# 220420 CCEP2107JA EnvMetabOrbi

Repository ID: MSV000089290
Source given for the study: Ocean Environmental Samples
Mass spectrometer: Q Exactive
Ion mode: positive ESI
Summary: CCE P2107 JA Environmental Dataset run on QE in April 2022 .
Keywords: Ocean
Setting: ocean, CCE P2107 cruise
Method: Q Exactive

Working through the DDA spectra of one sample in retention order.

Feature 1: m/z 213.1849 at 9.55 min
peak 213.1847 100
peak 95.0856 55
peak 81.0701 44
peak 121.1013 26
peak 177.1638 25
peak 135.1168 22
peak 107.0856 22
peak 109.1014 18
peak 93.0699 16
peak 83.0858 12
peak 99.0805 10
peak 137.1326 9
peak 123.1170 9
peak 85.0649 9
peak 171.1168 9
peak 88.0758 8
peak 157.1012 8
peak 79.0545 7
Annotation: The ion is C13H25O2+. Estimated probability 1.00.
Peaks: 79.0545 C6H7+ loss of C7H18O2; 81.0701 C6H9+ loss of C7H16O2; 83.0858 C6H11+ loss of C7H14O2; 85.0649 C5H9O+ loss of C8H16O; 93.0699 C7H9+ loss of C6H16O2; 95.0856 C7H11+ loss of C6H14O2; 99.0805 C6H11O+ loss of C7H14O; 107.0856 C8H11+ loss of C5H14O2; 109.1014 C8H13+ loss of C5H12O2; 123.1170 C9H15+ loss of C4H10O2; 135.1168 C10H15+ loss of C3H10O2; 137.1326 C10H17+ loss of C3H8O2; 177.1638 C13H21+ loss of 2 H2O; 213.1847 C13H25O2+ precursor

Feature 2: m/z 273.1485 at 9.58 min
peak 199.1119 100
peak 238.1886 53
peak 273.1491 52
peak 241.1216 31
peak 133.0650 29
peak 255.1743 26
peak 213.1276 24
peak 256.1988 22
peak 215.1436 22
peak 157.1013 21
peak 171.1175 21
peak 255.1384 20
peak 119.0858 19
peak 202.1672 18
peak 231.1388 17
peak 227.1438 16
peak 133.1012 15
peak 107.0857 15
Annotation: The ion is C17H21O3+. Estimated probability 0.99.
Peaks: 107.0857 C8H11+ loss of C9H10O3; 119.0858 C9H11+ loss of C8H10O3; 133.0650 C9H9O+ loss of C8H12O2; 133.1012 C10H13+ loss of C7H8O3; 157.1013 C12H13+ loss of C5H8O3; 171.1175 C13H15+ loss of C4H6O3; 199.1119 C14H15O+ loss of C3H6O2; 213.1276 C15H17O+ loss of C2H4O2; 215.1436 C15H19O+ loss of C2H2O2; 227.1438 C16H19O+ loss of CH2O2; 231.1388 C15H19O2+ loss of C2H2O; 241.1216 C16H17O2+ loss of CH4O; 255.1384 C17H19O2+ loss of H2O; 273.1491 C17H21O3+ precursor

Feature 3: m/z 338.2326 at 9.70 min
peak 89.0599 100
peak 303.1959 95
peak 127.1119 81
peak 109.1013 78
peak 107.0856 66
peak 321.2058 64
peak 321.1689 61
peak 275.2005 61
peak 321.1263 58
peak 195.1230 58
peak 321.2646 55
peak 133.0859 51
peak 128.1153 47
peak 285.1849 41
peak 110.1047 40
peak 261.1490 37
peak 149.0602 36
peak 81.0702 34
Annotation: The ion is C19H32NO4+. Estimated probability 0.93.
Peaks: 81.0702 C6H9+; 107.0856 C8H11+; 109.1013 C8H13+; 127.1119 C8H15O+; 149.0602 C9H9O2+ loss of C10H23NO2; 261.1490 C16H21O3+ loss of C3H11NO; 275.2005 C18H27O2+ loss of CH5NO2; 285.1849 C19H25O2+ loss of 2 H2O + NH3; 303.1959 C19H27O3+ loss of H2O + NH3; 321.2058 C19H29O4+ loss of NH3

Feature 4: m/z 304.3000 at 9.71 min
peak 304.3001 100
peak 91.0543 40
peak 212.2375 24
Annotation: The ion is C21H38N+. Class: Benzene and substituted derivatives. Estimated probability 1.00.
Peaks: 91.0543 C7H7+; 212.2375 C14H30N+ loss of C7H8; 304.3001 C21H38N+ precursor

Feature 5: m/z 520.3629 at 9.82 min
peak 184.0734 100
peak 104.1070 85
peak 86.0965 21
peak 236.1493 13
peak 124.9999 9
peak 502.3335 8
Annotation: [M+H]+ of LDGTS 20:5, C30H49NO6 (rule-based lipid annotation).
Peaks: 236.1493 C10H22NO5+

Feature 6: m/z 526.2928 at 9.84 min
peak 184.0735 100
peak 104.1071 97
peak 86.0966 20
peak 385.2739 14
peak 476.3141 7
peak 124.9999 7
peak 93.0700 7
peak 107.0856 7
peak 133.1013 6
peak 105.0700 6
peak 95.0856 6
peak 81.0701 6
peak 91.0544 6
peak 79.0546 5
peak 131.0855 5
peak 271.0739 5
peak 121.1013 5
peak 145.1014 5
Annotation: The ion is C27H45NO7P+. Class: Glycerophospholipids. Estimated probability 0.99.
Peaks: 79.0546 C6H7+; 81.0701 C6H9+; 86.0966 C5H12N+; 91.0544 C7H7+; 93.0700 C7H9+; 95.0856 C7H11+; 104.1071 C5H14NO+; 105.0700 C8H9+; 107.0856 C8H11+; 121.1013 C9H13+; 124.9999 C2H6O4P+; 131.0855 C10H11+; 133.1013 C10H13+; 145.1014 C11H13+; 184.0735 C5H15NO4P+; 271.0739 C12H16O5P+; 385.2739 C25H37O3+ loss of C2H8NO4P

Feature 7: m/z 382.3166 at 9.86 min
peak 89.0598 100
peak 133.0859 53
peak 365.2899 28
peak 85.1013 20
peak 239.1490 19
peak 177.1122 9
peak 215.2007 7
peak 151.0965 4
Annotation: C19H44NO6+; most likely C19H40O6 as [M+NH4]+. No structure assigned. Class: Organooxygen compounds. Estimated probability 1.00.
Ranked candidates for C19H40O6 [M+NH4]+: 3,6,9,12,15-Pentaoxatetracosan-1-ol, CCCCCCCCCOCCOCCOCCOCCOCCO 0.30; CC(C)CCCCCCOCCOCCOCCOCCOCCO 0.05; CCCCCC(C)CCOCCOCCOCCOCCOCCO 0.03; other 0.62
Peaks: 85.1013 C6H13+; 89.0598 C4H9O2+; 133.0859 C6H13O3+; 177.1122 C8H17O4+; 239.1490 C10H23O6+ loss of C9H21N; 365.2899 C19H41O6+ loss of NH3

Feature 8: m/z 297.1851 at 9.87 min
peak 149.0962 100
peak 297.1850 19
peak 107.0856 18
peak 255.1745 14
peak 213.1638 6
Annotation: The ion is C20H25O2+. Estimated probability 1.00.
Peaks: 107.0856 C8H11+ loss of C12H14O2; 149.0962 C10H13O+ loss of C10H12O; 213.1638 C16H21+ loss of C4H4O2; 255.1745 C18H23O+ loss of C2H2O; 297.1850 C20H25O2+ precursor

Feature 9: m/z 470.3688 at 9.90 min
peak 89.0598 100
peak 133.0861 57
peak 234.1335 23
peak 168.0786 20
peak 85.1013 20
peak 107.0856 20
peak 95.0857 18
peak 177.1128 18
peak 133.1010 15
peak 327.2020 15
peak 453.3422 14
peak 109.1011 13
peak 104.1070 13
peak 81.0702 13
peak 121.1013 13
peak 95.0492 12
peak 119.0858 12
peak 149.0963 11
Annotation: The ion is C23H52NO8+. Estimated probability 1.00.
Peaks: 81.0702 C6H9+; 85.1013 C6H13+; 89.0598 C4H9O2+; 95.0492 C6H7O+; 95.0857 C7H11+; 107.0856 C8H11+; 109.1011 C8H13+; 119.0858 C9H11+; 121.1013 C9H13+; 133.0861 C6H13O3+; 133.1010 C10H13+; 149.0963 C10H13O+; 168.0786 C9H12O3+•; 177.1128 C8H17O4+; 234.1335 C10H20NO5+; 327.2020 C14H31O8+ loss of C9H21N; 453.3422 C23H49O8+ loss of NH3

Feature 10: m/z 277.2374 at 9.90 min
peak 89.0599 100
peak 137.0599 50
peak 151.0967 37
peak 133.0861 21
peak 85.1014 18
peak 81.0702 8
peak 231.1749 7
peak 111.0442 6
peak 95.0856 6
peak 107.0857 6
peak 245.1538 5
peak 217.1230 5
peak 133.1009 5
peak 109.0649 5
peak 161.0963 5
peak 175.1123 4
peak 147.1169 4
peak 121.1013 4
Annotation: C15H33O4+; most likely C15H32O4 as [M+H]+. No structure assigned. Estimated probability 0.99.
Ranked candidates for C15H32O4 [M+H]+: 2-[2-(2-nonoxyethoxy)ethoxy]ethanol, CCCCCCCCCOCCOCCOCCO 0.44; other 0.56
Peaks: 81.0702 C6H9+ loss of C9H24O4; 85.1014 C6H13+ loss of C9H20O4; 95.0856 C7H11+ loss of C8H22O4; 107.0857 C8H11+ loss of C7H22O4; 109.0649 C7H9O+ loss of C8H24O3; 121.1013 C9H13+ loss of C6H20O4; 133.1009 C10H13+ loss of C5H20O4; 147.1169 C11H15+ loss of C4H18O4; 151.0967 C6H15O4+ loss of C9H18

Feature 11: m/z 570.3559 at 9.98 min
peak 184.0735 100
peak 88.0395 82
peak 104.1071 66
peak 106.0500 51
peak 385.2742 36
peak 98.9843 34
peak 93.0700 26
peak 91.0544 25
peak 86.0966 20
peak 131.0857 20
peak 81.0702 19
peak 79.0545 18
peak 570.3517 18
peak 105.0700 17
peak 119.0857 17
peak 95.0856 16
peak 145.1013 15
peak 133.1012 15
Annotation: Level 3: LPC 22:5 | C30H52NO7P | [M+H]+.
Peaks: 79.0545 C6H7+; 81.0702 C6H9+; 86.0966 C5H12N+; 88.0395 C3H6NO2+; 91.0544 C7H7+; 93.0700 C7H9+; 95.0856 C7H11+; 98.9843 H4O4P+; 104.1071 C5H14NO+; 105.0700 C8H9+; 106.0500 C3H8NO3+; 119.0857 C9H11+; 131.0857 C10H11+; 133.1012 C10H13+; 145.1013 C11H13+; 184.0735 C5H15NO4P+; 385.2742 C25H37O3+ loss of C5H16NO4P; 570.3517 C30H53NO7P+ precursor

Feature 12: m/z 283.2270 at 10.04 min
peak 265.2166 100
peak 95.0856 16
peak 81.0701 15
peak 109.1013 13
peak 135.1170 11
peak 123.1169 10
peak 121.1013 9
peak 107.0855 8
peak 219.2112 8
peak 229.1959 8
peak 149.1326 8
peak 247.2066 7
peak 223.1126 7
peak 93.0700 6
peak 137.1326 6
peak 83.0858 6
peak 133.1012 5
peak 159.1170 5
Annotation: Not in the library, but it fragments like FA 18:2;O offset by -14.0157 = -CH2. (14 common, 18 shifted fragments) Ion C17H31O3+, neutral C17H30O3. Probably one CH2 fewer (demethylated form or lower homolog); the site is not known. The formula is firmer than the structure.
Peaks: 81.0701 C6H9+; 83.0858 C6H11+; 93.0700 C7H9+ loss of C10H22O3; 95.0856 C7H11+ loss of C10H20O3; 107.0855 C8H11+ loss of C9H20O3; 109.1013 C8H13+ loss of C9H18O3; 121.1013 C9H13+ loss of C8H18O3; 123.1169 C9H15+ loss of C8H16O3; 133.1012 C10H13+ loss of C7H18O3; 135.1170 C10H15+ loss of C7H16O3; 137.1326 C10H17+ loss of C7H14O3; 149.1326 C11H17+ loss of C6H14O3; 219.2112 C16H27+ loss of CH2O2 + H2O; 229.1959 C17H25+ loss of 3 H2O; 247.2066 C17H27O+ loss of 2 H2O; 265.2166 C17H29O2+ loss of H2O

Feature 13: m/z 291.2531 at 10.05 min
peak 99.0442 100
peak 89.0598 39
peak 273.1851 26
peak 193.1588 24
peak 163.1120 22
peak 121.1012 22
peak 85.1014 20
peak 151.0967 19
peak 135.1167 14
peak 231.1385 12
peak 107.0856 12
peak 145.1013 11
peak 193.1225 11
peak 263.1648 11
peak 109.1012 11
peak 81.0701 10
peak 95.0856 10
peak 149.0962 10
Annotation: C16H35O4+; most likely C16H34O4 as [M+H]+. No structure assigned. Class: Organooxygen compounds. Estimated probability 0.91.
Ranked candidates for C16H34O4 [M+H]+: 2-[2-(2-decoxyethoxy)ethoxy]ethanol, CCCCCCCCCCOCCOCCOCCO 0.26; other 0.74
Peaks: 81.0701 C6H9+; 85.1014 C6H13+; 95.0856 C7H11+ loss of C9H24O4; 99.0442 C5H7O2+ loss of C11H28O2; 107.0856 C8H11+ loss of C8H24O4; 109.1012 C8H13+ loss of C8H22O4; 121.1012 C9H13+ loss of C7H22O4; 135.1167 C10H15+ loss of C6H20O4; 151.0967 C6H15O4+ loss of C10H20; 193.1588 C13H21O+ loss of C3H14O3

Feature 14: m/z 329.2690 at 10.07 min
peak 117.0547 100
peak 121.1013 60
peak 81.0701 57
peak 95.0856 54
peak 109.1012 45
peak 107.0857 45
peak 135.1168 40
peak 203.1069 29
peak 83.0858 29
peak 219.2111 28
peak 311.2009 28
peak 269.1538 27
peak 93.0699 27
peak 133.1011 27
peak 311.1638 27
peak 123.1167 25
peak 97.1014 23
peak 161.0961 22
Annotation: The ion is C19H37O4+. Estimated probability 0.98.
Peaks: 81.0701 C6H9+; 83.0858 C6H11+; 93.0699 C7H9+; 95.0856 C7H11+; 97.1014 C7H13+; 107.0857 C8H11+; 109.1012 C8H13+; 117.0547 C5H9O3+; 121.1013 C9H13+; 123.1167 C9H15+; 133.1011 C10H13+ loss of C9H24O4; 135.1168 C10H15+ loss of C9H22O4; 161.0961 C11H13O+ loss of C8H24O3; 219.2111 C16H27+ loss of C3H10O4

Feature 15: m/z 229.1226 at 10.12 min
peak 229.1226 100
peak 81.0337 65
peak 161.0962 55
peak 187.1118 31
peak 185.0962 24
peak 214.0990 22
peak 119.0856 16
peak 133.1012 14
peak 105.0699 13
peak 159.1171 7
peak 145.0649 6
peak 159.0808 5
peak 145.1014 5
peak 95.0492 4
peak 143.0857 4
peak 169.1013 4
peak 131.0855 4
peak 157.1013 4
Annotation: The ion is C15H17O2+. Estimated probability 1.00.
Peaks: 81.0337 C5H5O+ loss of C10H12O; 95.0492 C6H7O+ loss of C9H10O; 105.0699 C8H9+ loss of C7H8O2; 119.0856 C9H11+ loss of C6H6O2; 131.0855 C10H11+ loss of C5H6O2; 133.1012 C10H13+ loss of C5H4O2; 143.0857 C11H11+ loss of C4H6O2; 145.0649 C10H9O+ loss of C5H8O; 145.1014 C11H13+ loss of C4H4O2; 157.1013 C12H13+ loss of C3H4O2; 159.0808 C11H11O+ loss of C4H6O; 159.1171 C12H15+ loss of C3H2O2; 161.0962 C11H13O+ loss of C4H4O; 169.1013 C13H13+ loss of C2H4O2; 185.0962 C13H13O+ loss of C2H4O; 187.1118 C13H15O+ loss of C2H2O; 214.0990 C14H14O2+•; 229.1226 C15H17O2+ precursor

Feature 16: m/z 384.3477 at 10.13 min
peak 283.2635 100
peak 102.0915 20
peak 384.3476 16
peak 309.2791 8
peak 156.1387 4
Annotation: Tentative composition C23H46NO3+. Estimated probability 0.85.
Ranked candidates for C23H45NO3 [M+H]+: 2-[2-hydroxyethyl(methyl)amino]ethyl (Z)-octadec-9-enoate, CCCCCCCCC=CCCCCCCCC(=O)OCCN(C)CCO 0.10; Serinolamide A, CCCCCCCCCCCCCC=CCCC(=O)N(C)C(CO)COC 0.03; other 0.87
Peaks: 102.0915 C5H12NO+; 283.2635 C18H35O2+ loss of C5H11NO; 309.2791 C20H37O2+ loss of C3H9NO; 384.3476 C23H46NO3+ precursor

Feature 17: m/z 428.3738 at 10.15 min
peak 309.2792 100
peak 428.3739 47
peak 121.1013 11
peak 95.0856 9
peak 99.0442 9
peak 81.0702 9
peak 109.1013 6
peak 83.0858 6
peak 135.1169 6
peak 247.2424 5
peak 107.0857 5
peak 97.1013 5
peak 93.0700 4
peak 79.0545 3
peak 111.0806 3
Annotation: The ion is C25H50NO4+. Estimated probability 0.91.
Peaks: 81.0702 C6H9+; 83.0858 C6H11+; 95.0856 C7H11+; 97.1013 C7H13+; 99.0442 C5H7O2+; 107.0857 C8H11+; 109.1013 C8H13+; 121.1013 C9H13+; 135.1169 C10H15+; 309.2792 C20H37O2+ loss of C5H13NO2; 428.3739 C25H50NO4+ precursor

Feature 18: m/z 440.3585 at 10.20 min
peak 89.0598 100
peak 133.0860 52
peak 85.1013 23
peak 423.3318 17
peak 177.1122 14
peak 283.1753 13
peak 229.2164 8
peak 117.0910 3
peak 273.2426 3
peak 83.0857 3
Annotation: C22H50NO7+; most likely C22H46O7 as [M+NH4]+. No structure assigned. Class: Organooxygen compounds. Estimated probability 1.00.
Ranked candidates for C22H46O7 [M+NH4]+: CCCCCCCCCCOCCOCCOCCOCCOCCOCCO 0.45; CC(C)CCCCCCCOCCOCCOCCOCCOCCOCCO 0.06; other 0.49
Peaks: 85.1013 C6H13+; 89.0598 C4H9O2+; 133.0860 C6H13O3+; 177.1122 C8H17O4+; 229.2164 C14H29O2+; 283.1753 C12H27O7+ loss of C10H23N; 423.3318 C22H47O7+ loss of NH3

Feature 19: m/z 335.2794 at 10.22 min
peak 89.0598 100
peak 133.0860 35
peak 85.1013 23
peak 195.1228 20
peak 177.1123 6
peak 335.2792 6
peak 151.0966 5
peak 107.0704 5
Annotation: C18H39O5+; most likely C18H38O5 as [M+H]+. No structure assigned. Class: Organooxygen compounds. Estimated probability 0.99.
Ranked candidates for C18H38O5 [M+H]+: 2-[2-[2-(2-decoxyethoxy)ethoxy]ethoxy]ethanol, CCCCCCCCCCOCCOCCOCCOCCO 0.30; 2-[2-[2-[2-(3-methylnonoxy)ethoxy]ethoxy]ethoxy]ethanol, CCCCCCC(C)CCOCCOCCOCCOCCO 0.07; 2-[2-[2-[2-(8-methylnonoxy)ethoxy]ethoxy]ethoxy]ethanol, CC(C)CCCCCCCOCCOCCOCCOCCO 0.06; 2-[2-[2-[2-(7-methylnonoxy)ethoxy]ethoxy]ethoxy]ethanol, CCC(C)CCCCCCOCCOCCOCCOCCO 0.03; other 0.54
Peaks: 85.1013 C6H13+; 107.0704 C4H11O3+; 151.0966 C6H15O4+ loss of C12H24O; 195.1228 C8H19O5+ loss of C10H20; 335.2792 C18H39O5+ precursor

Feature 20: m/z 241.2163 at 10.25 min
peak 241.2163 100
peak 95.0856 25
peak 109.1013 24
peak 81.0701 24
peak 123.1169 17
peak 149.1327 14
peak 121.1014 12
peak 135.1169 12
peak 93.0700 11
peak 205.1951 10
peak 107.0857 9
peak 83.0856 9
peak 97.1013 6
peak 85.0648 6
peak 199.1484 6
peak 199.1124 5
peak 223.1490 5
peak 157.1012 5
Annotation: The ion is C15H29O2+. Estimated probability 1.00.
Peaks: 81.0701 C6H9+ loss of C9H20O2; 83.0856 C6H11+ loss of C9H18O2; 85.0648 C5H9O+ loss of C10H20O; 93.0700 C7H9+ loss of C8H20O2; 95.0856 C7H11+ loss of C8H18O2; 97.1013 C7H13+ loss of C8H16O2; 107.0857 C8H11+ loss of C7H18O2; 109.1013 C8H13+ loss of C7H16O2; 121.1014 C9H13+ loss of C6H16O2; 123.1169 C9H15+ loss of C6H14O2; 205.1951 C15H25+ loss of 2 H2O; 241.2163 C15H29O2+ precursor

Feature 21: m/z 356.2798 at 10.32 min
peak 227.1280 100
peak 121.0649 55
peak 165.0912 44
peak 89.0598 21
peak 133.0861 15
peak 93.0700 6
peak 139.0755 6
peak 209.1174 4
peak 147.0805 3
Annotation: The ion is C20H38NO4+. Class: Benzene and substituted derivatives. Estimated probability 1.00.
Peaks: 93.0700 C7H9+; 121.0649 C8H9O+; 139.0755 C8H11O2+; 165.0912 C10H13O2+ loss of C10H25NO2; 227.1280 C12H19O4+ loss of C8H19N

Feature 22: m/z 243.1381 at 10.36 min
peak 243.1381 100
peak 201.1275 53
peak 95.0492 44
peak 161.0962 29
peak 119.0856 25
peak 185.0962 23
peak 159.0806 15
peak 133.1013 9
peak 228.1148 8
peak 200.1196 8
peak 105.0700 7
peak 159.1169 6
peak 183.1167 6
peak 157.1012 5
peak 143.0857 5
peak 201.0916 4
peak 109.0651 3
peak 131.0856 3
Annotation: The ion is C16H19O2+. Estimated probability 1.00.
Peaks: 95.0492 C6H7O+ loss of C10H12O; 105.0700 C8H9+ loss of C8H10O2; 109.0651 C7H9O+ loss of C9H10O; 119.0856 C9H11+ loss of C7H8O2; 131.0856 C10H11+ loss of C6H8O2; 133.1013 C10H13+ loss of C6H6O2; 143.0857 C11H11+ loss of C5H8O2; 157.1012 C12H13+ loss of C4H6O2; 159.0806 C11H11O+ loss of C5H8O; 159.1169 C12H15+ loss of C4H4O2; 161.0962 C11H13O+ loss of C5H6O; 183.1167 C14H15+ loss of C2H4O2; 185.0962 C13H13O+ loss of C3H6O; 200.1196 C14H16O+•; 201.0916 C13H13O2+ loss of C3H6; 201.1275 C14H17O+ loss of C2H2O; 228.1148 C15H16O2+•; 243.1381 C16H19O2+ precursor

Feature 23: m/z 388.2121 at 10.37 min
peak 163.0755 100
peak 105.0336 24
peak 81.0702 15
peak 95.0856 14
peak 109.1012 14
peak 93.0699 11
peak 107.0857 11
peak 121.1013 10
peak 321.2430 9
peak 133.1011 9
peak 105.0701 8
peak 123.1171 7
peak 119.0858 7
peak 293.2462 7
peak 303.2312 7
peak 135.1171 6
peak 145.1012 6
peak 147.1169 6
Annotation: The ion is C22H30NO5+. Estimated probability 0.98.
Peaks: 81.0702 C6H9+; 93.0699 C7H9+; 95.0856 C7H11+; 105.0336 C7H5O+; 105.0701 C8H9+; 107.0857 C8H11+; 109.1012 C8H13+; 119.0858 C9H11+; 121.1013 C9H13+; 123.1171 C9H15+; 133.1011 C10H13+; 135.1171 C10H15+; 145.1012 C11H13+; 147.1169 C11H15+; 163.0755 C10H11O2+

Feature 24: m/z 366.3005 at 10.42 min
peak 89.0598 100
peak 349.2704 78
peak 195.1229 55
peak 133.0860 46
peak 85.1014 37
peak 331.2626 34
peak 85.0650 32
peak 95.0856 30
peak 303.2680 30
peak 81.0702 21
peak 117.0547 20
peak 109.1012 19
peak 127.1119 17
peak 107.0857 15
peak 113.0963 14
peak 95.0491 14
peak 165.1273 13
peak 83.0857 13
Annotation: The ion is C22H40NO3+. Estimated probability 1.00.
Peaks: 81.0702 C6H9+; 83.0857 C6H11+; 85.0650 C5H9O+; 85.1014 C6H13+; 95.0491 C6H7O+; 95.0856 C7H11+; 107.0857 C8H11+; 109.1012 C8H13+; 113.0963 C7H13O+; 117.0547 C5H9O3+; 127.1119 C8H15O+; 165.1273 C11H17O+; 303.2680 C21H35O+ loss of CH5NO2; 331.2626 C22H35O2+ loss of H2O + NH3

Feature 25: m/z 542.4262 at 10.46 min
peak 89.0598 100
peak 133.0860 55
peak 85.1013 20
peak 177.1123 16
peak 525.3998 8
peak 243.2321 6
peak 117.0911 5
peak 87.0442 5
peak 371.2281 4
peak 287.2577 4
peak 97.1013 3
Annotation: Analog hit: Polidocanol | CCCCCCCCCCCCOCCOCCOCCOCCOCCOCCOCCOCCOCCO | [M+NH4]+ | delta -58.0419 | -C3H6O. (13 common, 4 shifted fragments) So [M+NH4]+ of C27H56O9. The link is tentative.
Peaks: 85.1013 C6H13+; 87.0442 C4H7O2+; 89.0598 C4H9O2+; 97.1013 C7H13+; 117.0911 C6H13O2+; 133.0860 C6H13O3+; 177.1123 C8H17O4+; 243.2321 C15H31O2+; 371.2281 C16H35O9+ loss of C11H25N; 525.3998 C27H57O9+ loss of NH3

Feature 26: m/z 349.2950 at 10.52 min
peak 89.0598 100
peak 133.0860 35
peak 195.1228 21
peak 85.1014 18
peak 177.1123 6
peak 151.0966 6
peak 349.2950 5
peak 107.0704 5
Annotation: The ion is C19H41O5+. Class: Organooxygen compounds. Estimated probability 1.00.
Peaks: 85.1014 C6H13+; 107.0704 C4H11O3+; 151.0966 C6H15O4+ loss of C13H26O; 195.1228 C8H19O5+ loss of C11H22; 349.2950 C19H41O5+ precursor

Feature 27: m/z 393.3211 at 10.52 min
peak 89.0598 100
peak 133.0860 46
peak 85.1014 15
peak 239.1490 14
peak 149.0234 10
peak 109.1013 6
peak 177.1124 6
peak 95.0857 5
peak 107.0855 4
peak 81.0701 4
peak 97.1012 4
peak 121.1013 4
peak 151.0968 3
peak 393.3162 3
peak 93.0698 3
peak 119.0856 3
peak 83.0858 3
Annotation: C21H45O6+; most likely C21H44O6 as [M+H]+. No structure assigned. Class: Organooxygen compounds. Estimated probability 0.95.
Ranked candidates for C21H44O6 [M+H]+: 2-[2-[2-[2-(2-undecoxyethoxy)ethoxy]ethoxy]ethoxy]ethanol, CCCCCCCCCCCOCCOCCOCCOCCOCCO 0.51; CCCCCCCCC(C)COCCOCCOCCOCCOCCO 0.04; CCCCCCCC(C)CCOCCOCCOCCOCCOCCO 0.03; CCCCCCC(C)CCCOCCOCCOCCOCCOCCO 0.03; other 0.39
Peaks: 81.0701 C6H9+; 85.1014 C6H13+; 95.0857 C7H11+; 107.0855 C8H11+; 109.1013 C8H13+; 239.1490 C10H23O6+ loss of C11H22

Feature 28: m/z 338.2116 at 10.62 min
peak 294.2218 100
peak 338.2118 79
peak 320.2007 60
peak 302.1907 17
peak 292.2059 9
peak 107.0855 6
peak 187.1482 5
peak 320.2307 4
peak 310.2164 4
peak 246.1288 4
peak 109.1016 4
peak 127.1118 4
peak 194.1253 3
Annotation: The ion is C22H28NO2+. Estimated probability 1.00.
Peaks: 107.0855 C8H11+; 187.1482 C14H19+ loss of C8H9NO2; 292.2059 C21H26N+ loss of CH2O2; 294.2218 C21H28N+ loss of CO2; 302.1907 C22H24N+ loss of 2 H2O; 310.2164 C21H28NO+ loss of CO; 320.2007 C22H26NO+ loss of H2O; 338.2118 C22H28NO2+ precursor

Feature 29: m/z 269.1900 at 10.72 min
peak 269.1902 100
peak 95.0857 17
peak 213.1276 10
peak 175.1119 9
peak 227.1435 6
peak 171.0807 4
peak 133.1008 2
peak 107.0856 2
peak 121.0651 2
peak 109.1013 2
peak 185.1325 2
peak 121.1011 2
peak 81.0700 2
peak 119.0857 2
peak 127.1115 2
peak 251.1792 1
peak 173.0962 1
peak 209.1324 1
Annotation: The ion is C19H25O+. Estimated probability 1.00.
Peaks: 81.0700 C6H9+ loss of C13H16O; 95.0857 C7H11+ loss of C12H14O; 107.0856 C8H11+ loss of C11H14O; 109.1013 C8H13+ loss of C11H12O; 119.0857 C9H11+ loss of C10H14O; 121.0651 C8H9O+ loss of C11H16; 121.1011 C9H13+ loss of C10H12O; 127.1115 C8H15O+ loss of C11H10; 133.1008 C10H13+ loss of C9H12O; 171.0807 C12H11O+ loss of C7H14; 173.0962 C12H13O+ loss of C7H12; 175.1119 C12H15O+ loss of C7H10; 185.1325 C14H17+ loss of C5H8O; 209.1324 C16H17+ loss of C3H8O; 213.1276 C15H17O+ loss of C4H8; 227.1435 C16H19O+ loss of C3H6; 251.1792 C19H23+ loss of H2O; 269.1902 C19H25O+ precursor
